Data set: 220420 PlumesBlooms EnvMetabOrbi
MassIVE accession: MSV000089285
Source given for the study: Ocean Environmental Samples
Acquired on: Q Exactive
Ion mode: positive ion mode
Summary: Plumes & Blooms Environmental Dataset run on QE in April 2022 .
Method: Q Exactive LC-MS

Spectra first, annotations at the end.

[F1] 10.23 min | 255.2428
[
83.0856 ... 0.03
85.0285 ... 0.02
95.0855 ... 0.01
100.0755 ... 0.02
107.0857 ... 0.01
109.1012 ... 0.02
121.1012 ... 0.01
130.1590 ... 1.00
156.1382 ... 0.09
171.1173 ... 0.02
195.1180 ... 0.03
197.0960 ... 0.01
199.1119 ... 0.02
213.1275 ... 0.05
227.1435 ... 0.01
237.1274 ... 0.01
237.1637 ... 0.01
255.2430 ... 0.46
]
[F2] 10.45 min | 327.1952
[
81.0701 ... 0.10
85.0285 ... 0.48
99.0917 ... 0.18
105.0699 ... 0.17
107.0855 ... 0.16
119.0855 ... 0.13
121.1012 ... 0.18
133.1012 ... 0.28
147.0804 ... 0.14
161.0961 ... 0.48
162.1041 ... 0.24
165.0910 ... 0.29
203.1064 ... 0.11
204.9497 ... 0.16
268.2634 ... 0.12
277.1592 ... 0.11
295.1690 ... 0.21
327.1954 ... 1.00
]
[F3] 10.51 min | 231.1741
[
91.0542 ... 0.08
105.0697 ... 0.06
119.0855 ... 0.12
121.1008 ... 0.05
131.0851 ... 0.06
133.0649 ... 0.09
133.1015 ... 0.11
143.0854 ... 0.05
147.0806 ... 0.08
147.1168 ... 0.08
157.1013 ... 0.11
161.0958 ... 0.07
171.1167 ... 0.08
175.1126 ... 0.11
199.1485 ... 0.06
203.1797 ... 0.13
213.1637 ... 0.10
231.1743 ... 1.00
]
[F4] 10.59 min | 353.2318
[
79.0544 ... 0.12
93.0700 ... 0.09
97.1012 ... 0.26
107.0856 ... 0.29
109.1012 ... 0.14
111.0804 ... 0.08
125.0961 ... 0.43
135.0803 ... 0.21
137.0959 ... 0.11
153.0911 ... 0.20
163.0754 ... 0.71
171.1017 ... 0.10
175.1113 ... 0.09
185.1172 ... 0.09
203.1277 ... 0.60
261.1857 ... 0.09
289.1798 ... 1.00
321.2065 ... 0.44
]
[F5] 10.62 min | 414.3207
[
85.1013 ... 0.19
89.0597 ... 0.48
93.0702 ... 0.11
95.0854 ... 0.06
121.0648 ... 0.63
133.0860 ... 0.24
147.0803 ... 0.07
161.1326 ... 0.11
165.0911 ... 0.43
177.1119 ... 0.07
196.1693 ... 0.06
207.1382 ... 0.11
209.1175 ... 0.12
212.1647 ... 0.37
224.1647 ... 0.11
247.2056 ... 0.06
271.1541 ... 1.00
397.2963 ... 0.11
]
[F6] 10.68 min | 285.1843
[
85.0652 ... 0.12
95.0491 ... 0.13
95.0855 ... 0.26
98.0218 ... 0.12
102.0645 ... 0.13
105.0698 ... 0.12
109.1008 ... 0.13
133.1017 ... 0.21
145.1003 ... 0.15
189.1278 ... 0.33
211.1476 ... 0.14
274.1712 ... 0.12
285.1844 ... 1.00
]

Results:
F1 (255.2428): Likely formula C15H30N2O ([M+H]+, ion C15H31N2O+).
Possible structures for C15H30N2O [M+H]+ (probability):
  0.32 1,1-dibutyl-3-cyclohexylurea, CCCCN(CCCC)C(=O)NC1CCCCC1
  0.17 3-cyclohexyl-1,1-bis(2-methylpropyl)urea, CC(C)CN(CC(C)C)C(=O)NC1CCCCC1
  0.51 none of these
Fragment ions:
  255.2430: precursor
  156.1382: C9H18NO+ loss of C6H13N
  130.1590: C8H20N+
F2 (327.1952): Composition C21H27O3+; not identified further.
Fragment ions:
  327.1954: precursor
  295.1690: C20H23O2+ loss of CH4O
  277.1592: C20H21O+ loss of CH6O2
  203.1064: C13H15O2+
  165.0910: C10H13O2+
  162.1041: C11H14O+•
  161.0961: C11H13O+
  147.0804: C10H11O+
  133.1012: C10H13+
  121.1012: C9H13+
  119.0855: C9H11+
  107.0855: C8H11+
  105.0699: C8H9+
  85.0285: C4H5O2+
  81.0701: C6H9+
F3 (231.1741): Composition C16H23O+; not identified further.
Fragment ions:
  231.1743: precursor
  213.1637: C16H21+ loss of H2O
  203.1797: C15H23+ loss of CO
  199.1485: C15H19+ loss of CH4O
  175.1126: C12H15O+ loss of C4H8
  171.1167: C13H15+ loss of C3H8O
  161.0958: C11H13O+ loss of C5H10
  157.1013: C12H13+ loss of C4H10O
  147.1168: C11H15+ loss of C5H8O
  147.0806: C10H11O+ loss of C6H12
  143.0854: C11H11+ loss of C5H12O
  133.1015: C10H13+ loss of C6H10O
  133.0649: C9H9O+ loss of C7H14
  131.0851: C10H11+
  121.1008: C9H13+
  119.0855: C9H11+
  105.0697: C8H9+
  91.0542: C7H7+
F4 (353.2318): Composition C20H33O5+; not identified further. Class: Fatty Acyls.
Fragment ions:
  321.2065: C19H29O4+ loss of CH4O
  289.1798: C18H25O3+ loss of C2H8O2
  261.1857: C17H25O2+ loss of C3H8O3
  203.1277: C10H19O4+
  185.1172: C10H17O3+
  175.1113: C12H15O+
  171.1017: C9H15O3+
  163.0754: C10H11O2+
  153.0911: C9H13O2+
  137.0959: C9H13O+
  135.0803: C9H11O+
  125.0961: C8H13O+
  111.0804: C7H11O+
  109.1012: C8H13+
  107.0856: C8H11+
  97.1012: C7H13+
  93.0700: C7H9+
  79.0544: C6H7+
F5 (414.3207): Composition C23H44NO5+; not identified further.
Fragment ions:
  271.1541: C14H23O5+
  224.1647: C13H22NO2+
  212.1647: C12H22NO2+
  209.1175: C12H17O3+
  207.1382: C13H19O2+
  196.1693: C12H22NO+
  165.0911: C10H13O2+
  161.1326: C12H17+
  147.0803: C10H11O+
  121.0648: C8H9O+
  95.0854: C7H11+
  93.0702: C7H9+
  85.1013: C6H13+
F6 (285.1843): Composition C19H25O2+; not identified further.
Possible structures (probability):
  0.30 formestane, CC12CCC3C(CCC4=C(O)C(=O)CCC43C)C1CCC2=O as [M+H-H2O]+
  0.08 CC12CCCC1C1=CC=C3CC(=O)CC(=O)C3(C)C1CC2 as [M+H]+
  0.04 19-hydroxyandrost-4-ene-3,17-dione, CC12CCC3C(CCC4=CC(=O)CCC43CO)C1CCC2=O as [M+H-H2O]+
  0.03 CC12CCC3C(CC=C4C=CC(=O)CC43C)C1CCC2=O as [M+H]+
  0.55 none of these
Fragment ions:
  285.1844: precursor
  211.1476: C16H19+ loss of C3H6O2
  189.1278: C13H17O+ loss of C6H8O
  145.1003: C11H13+
  133.1017: C10H13+
  109.1008: C8H13+
  105.0698: C8H9+
  95.0855: C7H11+
  95.0491: C6H7O+
  85.0652: C5H9O+
